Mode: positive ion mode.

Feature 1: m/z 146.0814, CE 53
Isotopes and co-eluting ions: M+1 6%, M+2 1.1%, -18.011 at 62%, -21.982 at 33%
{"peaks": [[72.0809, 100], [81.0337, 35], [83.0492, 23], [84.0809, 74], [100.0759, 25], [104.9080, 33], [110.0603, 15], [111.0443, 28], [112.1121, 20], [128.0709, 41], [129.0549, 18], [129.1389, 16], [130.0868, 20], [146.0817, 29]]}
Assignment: Ion formula probably C6H12NO3+. Eluted at 25.5 min.
Peaks:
72.0809 = C4H10N+
81.0337 = C5H5O+
83.0492 = C5H7O+
84.0809 = C5H10N+
100.0759 = C5H10NO+
110.0603 = C6H8NO+
111.0443 = C6H7O2+
128.0709 = C6H10NO2+
129.0549 = C6H9O3+
146.0817 = precursor

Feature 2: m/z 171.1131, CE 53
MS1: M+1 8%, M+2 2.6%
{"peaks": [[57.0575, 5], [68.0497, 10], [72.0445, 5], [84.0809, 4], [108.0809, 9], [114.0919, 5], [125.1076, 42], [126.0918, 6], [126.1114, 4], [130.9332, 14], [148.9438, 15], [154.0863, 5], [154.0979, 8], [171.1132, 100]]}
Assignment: Ion formula C8H15N2O2+; adduct and structure open. Class: Carboxylic acids and derivatives. Eluted at 25.5 min.
Peaks:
68.0497 = C4H6N+
72.0445 = C3H6NO+
84.0809 = C5H10N+
108.0809 = C7H10N+
114.0919 = C6H12NO+
125.1076 = C7H13N2+
126.0918 = C7H12NO+
154.0863 = C8H12NO2+
171.1132 = precursor

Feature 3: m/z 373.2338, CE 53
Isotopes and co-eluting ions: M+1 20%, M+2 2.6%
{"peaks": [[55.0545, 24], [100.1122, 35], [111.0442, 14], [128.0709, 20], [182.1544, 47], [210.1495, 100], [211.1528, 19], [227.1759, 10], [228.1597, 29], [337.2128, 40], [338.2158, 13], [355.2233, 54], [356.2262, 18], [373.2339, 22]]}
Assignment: C18H33N2O6+; most likely C18H32N2O6 as [M+H]+. No structure assigned. Eluted at 25.5 min.
Peaks:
55.0545 = C4H7+
100.1122 = C6H14N+
111.0442 = C6H7O2+
128.0709 = C6H10NO2+
182.1544 = C11H20NO+
210.1495 = C12H20NO2+
227.1759 = C12H23N2O2+
228.1597 = C12H22NO3+
337.2128 = C18H29N2O4+
355.2233 = C18H31N2O5+
373.2339 = precursor
Chance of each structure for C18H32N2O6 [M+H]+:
O=C(O)CCCCC(=O)NCCCCCCNC(=O)CCCCC(=O)O, p=0.62
something else, p=0.38

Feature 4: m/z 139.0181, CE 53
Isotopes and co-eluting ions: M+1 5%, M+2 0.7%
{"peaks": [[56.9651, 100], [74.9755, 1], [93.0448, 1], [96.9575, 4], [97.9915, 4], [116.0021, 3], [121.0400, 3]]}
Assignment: No confident match or formula. Eluted at 25.5 min.

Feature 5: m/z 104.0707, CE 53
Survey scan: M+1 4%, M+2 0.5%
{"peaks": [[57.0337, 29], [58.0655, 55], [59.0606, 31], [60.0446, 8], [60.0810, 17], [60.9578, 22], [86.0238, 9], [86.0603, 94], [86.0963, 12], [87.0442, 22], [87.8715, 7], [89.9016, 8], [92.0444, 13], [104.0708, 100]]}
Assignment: C4H10NO2+; most likely C4H9NO2 as [M+H]+. No structure assigned. Eluted at 25.6 min.
Peaks:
57.0337 = C3H5O+
58.0655 = C3H8N+
60.0446 = C2H6NO+
60.0810 = C3H10N+
86.0603 = C4H8NO+
87.0442 = C4H7O2+
104.0708 = precursor

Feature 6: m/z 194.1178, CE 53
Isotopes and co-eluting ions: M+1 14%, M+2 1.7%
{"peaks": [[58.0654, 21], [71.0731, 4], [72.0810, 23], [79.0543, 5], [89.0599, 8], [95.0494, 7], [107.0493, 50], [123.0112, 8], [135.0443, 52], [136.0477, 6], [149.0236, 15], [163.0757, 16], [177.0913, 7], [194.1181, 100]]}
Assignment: C11H16NO2+; most likely C11H15NO2 as [M+H]+. No structure assigned. Eluted at 25.6 min.
Peaks:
58.0654 = C3H8N+
72.0810 = C4H10N+
79.0543 = C6H7+
95.0494 = C6H7O+
107.0493 = C7H7O+
135.0443 = C8H7O2+
163.0757 = C10H11O2+
177.0913 = C11H13O2+
194.1181 = precursor
Chance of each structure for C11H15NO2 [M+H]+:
3,4-Methylenedioxy-N-methylamphetamine (MDMA), CNC(C)Cc1ccc2c(c1)OCO2, p=0.17
something else, p=0.83

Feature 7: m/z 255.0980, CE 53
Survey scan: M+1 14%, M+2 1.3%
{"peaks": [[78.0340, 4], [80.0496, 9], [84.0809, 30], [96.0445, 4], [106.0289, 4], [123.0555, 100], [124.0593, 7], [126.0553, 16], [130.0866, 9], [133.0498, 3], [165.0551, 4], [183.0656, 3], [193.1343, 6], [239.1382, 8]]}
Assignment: [M]+ of C11H15N2O5. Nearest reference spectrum Nicotinamide riboside, NC(=O)c1ccc[n+](C2OC(CO)C(O)C2O)c1; the fit is partial, so an isomer is as likely. (Organic oxygen compounds > Organooxygen compounds). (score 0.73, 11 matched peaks). Eluted at 25.6 min.
Peaks:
78.0340 = C5H4N+
80.0496 = C5H6N+
96.0445 = C5H6NO+
106.0289 = C6H4NO+
123.0555 = C6H7N2O+

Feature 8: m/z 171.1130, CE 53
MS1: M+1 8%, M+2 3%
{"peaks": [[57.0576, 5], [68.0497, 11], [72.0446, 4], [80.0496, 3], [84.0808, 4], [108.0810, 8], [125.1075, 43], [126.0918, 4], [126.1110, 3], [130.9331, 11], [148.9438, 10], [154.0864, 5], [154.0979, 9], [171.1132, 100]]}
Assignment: Ion formula C8H15N2O2+; adduct and structure open. Class: Carboxylic acids and derivatives. Eluted at 25.7 min.
Peaks:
68.0497 = C4H6N+
72.0446 = C3H6NO+
80.0496 = C5H6N+
84.0808 = C5H10N+
108.0810 = C7H10N+
125.1075 = C7H13N2+
126.0918 = C7H12NO+
154.0864 = C8H12NO2+
171.1132 = precursor

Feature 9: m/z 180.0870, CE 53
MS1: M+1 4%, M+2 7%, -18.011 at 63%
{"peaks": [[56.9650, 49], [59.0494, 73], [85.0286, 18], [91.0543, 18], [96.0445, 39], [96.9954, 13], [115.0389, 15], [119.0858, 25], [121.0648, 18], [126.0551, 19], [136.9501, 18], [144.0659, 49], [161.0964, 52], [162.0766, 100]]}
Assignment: C6H14NO5+; most likely C6H13NO5 as [M+H]+. No structure assigned. Eluted at 25.7 min.
Peaks:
59.0494 = C3H7O+
85.0286 = C4H5O2+
96.0445 = C5H6NO+
115.0389 = C5H7O3+
126.0551 = C6H8NO2+
144.0659 = C6H10NO3+
162.0766 = C6H12NO4+

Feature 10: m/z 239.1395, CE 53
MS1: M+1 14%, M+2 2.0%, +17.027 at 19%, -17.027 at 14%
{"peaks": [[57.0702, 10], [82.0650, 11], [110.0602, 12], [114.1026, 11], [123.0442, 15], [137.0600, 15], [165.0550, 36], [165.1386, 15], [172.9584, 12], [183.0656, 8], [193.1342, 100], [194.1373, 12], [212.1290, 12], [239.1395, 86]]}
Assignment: Ion formula C12H19N2O3+; adduct and structure open. Eluted at 25.7 min.
Peaks:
57.0702 = C4H9+
82.0650 = C5H8N+
110.0602 = C6H8NO+
123.0442 = C7H7O2+
137.0600 = C8H9O2+
165.0550 = C9H9O3+
165.1386 = C10H17N2+
193.1342 = C11H17N2O+
212.1290 = C11H18NO3+
239.1395 = precursor

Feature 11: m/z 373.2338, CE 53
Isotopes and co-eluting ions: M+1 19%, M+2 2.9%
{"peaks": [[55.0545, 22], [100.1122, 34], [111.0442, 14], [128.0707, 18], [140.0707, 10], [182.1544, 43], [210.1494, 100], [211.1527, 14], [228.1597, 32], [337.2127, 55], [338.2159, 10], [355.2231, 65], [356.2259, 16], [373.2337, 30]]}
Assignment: C18H33N2O6+; most likely C18H32N2O6 as [M+H]+. No structure assigned. Eluted at 25.7 min.
Peaks:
55.0545 = C4H7+
100.1122 = C6H14N+
111.0442 = C6H7O2+
128.0707 = C6H10NO2+
140.0707 = C7H10NO2+
182.1544 = C11H20NO+
210.1494 = C12H20NO2+
228.1597 = C12H22NO3+
337.2127 = C18H29N2O4+
355.2231 = C18H31N2O5+
373.2337 = precursor
Chance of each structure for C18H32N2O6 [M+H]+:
O=C(O)CCCCC(=O)NCCCCCCNC(=O)CCCCC(=O)O, p=0.62
something else, p=0.38

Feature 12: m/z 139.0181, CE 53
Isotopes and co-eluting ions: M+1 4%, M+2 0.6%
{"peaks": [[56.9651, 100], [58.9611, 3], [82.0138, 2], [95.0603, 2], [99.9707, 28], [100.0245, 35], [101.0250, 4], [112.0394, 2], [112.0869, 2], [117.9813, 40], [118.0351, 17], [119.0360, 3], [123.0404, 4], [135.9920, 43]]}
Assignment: Unknown. Eluted at 25.7 min.

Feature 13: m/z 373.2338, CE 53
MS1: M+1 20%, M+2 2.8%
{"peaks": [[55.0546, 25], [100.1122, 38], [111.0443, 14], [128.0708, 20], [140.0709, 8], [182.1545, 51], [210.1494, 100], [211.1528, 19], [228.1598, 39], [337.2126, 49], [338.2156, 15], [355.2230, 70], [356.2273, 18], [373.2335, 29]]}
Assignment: C18H33N2O6+; most likely C18H32N2O6 as [M+H]+. No structure assigned. Eluted at 25.7 min.
Peaks:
55.0546 = C4H7+
100.1122 = C6H14N+
111.0443 = C6H7O2+
128.0708 = C6H10NO2+
140.0709 = C7H10NO2+
182.1545 = C11H20NO+
210.1494 = C12H20NO2+
228.1598 = C12H22NO3+
337.2126 = C18H29N2O4+
355.2230 = C18H31N2O5+
373.2335 = precursor
Chance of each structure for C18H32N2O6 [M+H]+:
O=C(O)CCCCC(=O)NCCCCCCNC(=O)CCCCC(=O)O, p=0.62
something else, p=0.38

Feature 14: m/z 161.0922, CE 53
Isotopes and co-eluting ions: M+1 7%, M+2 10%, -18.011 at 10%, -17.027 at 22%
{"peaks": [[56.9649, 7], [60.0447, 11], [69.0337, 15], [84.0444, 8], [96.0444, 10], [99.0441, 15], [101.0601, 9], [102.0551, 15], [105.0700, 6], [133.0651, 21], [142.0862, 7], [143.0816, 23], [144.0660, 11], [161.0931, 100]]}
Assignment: Ion formula C6H13N2O3+; adduct and structure open. Eluted at 25.8 min.
Peaks:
60.0447 = C2H6NO+
69.0337 = C4H5O+
84.0444 = C4H6NO+
96.0444 = C5H6NO+
99.0441 = C5H7O2+
101.0601 = C5H9O2+
102.0551 = C4H8NO2+
143.0816 = C6H11N2O2+
144.0660 = C6H10NO3+
161.0931 = precursor

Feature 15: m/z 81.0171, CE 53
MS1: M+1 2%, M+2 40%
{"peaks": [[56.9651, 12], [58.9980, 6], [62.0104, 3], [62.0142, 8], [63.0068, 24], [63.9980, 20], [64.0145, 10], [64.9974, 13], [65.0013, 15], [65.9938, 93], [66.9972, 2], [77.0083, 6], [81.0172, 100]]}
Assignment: No annotation. Eluted at 25.8 min.

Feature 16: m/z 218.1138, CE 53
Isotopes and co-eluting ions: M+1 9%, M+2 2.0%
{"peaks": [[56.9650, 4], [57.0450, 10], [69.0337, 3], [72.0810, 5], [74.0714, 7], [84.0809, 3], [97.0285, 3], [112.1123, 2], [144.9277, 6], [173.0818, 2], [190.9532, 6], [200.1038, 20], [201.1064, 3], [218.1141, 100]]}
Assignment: Ion formula probably C8H16N3O4+. Eluted at 25.8 min.
Peaks:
57.0450 = C2H5N2+
69.0337 = C4H5O+
72.0810 = C4H10N+
84.0809 = C5H10N+
97.0285 = C5H5O2+
112.1123 = C7H14N+
200.1038 = C8H14N3O3+
218.1141 = precursor

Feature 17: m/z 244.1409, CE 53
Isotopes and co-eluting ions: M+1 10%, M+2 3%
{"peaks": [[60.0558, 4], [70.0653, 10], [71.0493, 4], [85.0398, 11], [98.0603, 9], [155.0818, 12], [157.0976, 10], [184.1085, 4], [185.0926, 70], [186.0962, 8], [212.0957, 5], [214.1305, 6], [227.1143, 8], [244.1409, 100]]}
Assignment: C9H18N5O3+; most likely C9H17N5O3 as [M+H]+. No structure assigned. Class: Carboxylic acids and derivatives. Eluted at 25.8 min.
Peaks:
70.0653 = C4H8N+
71.0493 = C4H7O+
85.0398 = C3H5N2O+
98.0603 = C5H8NO+
155.0818 = C7H11N2O2+
157.0976 = C7H13N2O2+
184.1085 = C8H14N3O2+
185.0926 = C8H13N2O3+
214.1305 = C8H16N5O2+
227.1143 = C9H15N4O3+
244.1409 = precursor

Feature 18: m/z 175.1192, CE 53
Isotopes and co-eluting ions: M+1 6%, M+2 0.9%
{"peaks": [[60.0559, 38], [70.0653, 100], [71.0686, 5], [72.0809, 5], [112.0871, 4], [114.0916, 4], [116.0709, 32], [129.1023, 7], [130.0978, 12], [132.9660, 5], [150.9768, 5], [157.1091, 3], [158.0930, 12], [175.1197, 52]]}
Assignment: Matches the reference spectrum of Arginine. Formula C6H14N4O2, ion [M+H]+, structure N=C(N)NCCCC(N)C(=O)O. Regioisomers cannot be ruled out by MS2. Class: Organic acids and derivatives / Carboxylic acids and derivatives. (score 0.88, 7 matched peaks). Eluted at 25.8 min.
Peaks:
70.0653 = C4H8N+
72.0809 = C4H10N+
112.0871 = C5H10N3+
116.0709 = C5H10NO2+ (*CCCC(N)C(=O)O)
130.0978 = C5H12N3O+
158.0930 = C6H12N3O2+
175.1197 = precursor

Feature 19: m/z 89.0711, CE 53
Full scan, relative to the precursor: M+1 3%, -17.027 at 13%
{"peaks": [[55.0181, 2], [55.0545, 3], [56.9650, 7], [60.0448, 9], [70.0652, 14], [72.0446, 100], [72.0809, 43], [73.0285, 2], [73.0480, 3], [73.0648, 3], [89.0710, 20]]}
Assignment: C3H9N2O+; most likely C3H8N2O as [M+H]+. No structure assigned. Eluted at 25.9 min.
Peaks:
60.0448 = C2H6NO+
72.0446 = C3H6NO+
89.0710 = precursor
Chance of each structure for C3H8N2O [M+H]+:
beta-alaninamide, NCCC(N)=O, p=0.20
something else, p=0.80

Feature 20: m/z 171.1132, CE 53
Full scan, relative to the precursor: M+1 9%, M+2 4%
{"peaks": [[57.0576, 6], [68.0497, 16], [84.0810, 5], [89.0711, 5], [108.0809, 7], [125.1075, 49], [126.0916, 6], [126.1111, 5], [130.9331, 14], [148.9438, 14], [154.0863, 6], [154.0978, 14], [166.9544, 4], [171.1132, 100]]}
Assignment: Ion formula C8H15N2O2+; adduct and structure open. Class: Carboxylic acids and derivatives. Eluted at 25.9 min.
Peaks:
68.0497 = C4H6N+
84.0810 = C5H10N+
89.0711 = C3H9N2O+
108.0809 = C7H10N+
125.1075 = C7H13N2+
126.0916 = C7H12NO+
154.0863 = C8H12NO2+
171.1132 = precursor

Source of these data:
Source given for the study: Mus musculus
Instrument: Thermo Q Exactive Orbitrap
Sample metadata: chromatography: HILIC; Merck SeQuant ZIC-pHILIC (150 x 2.1mm,5um); material: Feces
Dataset: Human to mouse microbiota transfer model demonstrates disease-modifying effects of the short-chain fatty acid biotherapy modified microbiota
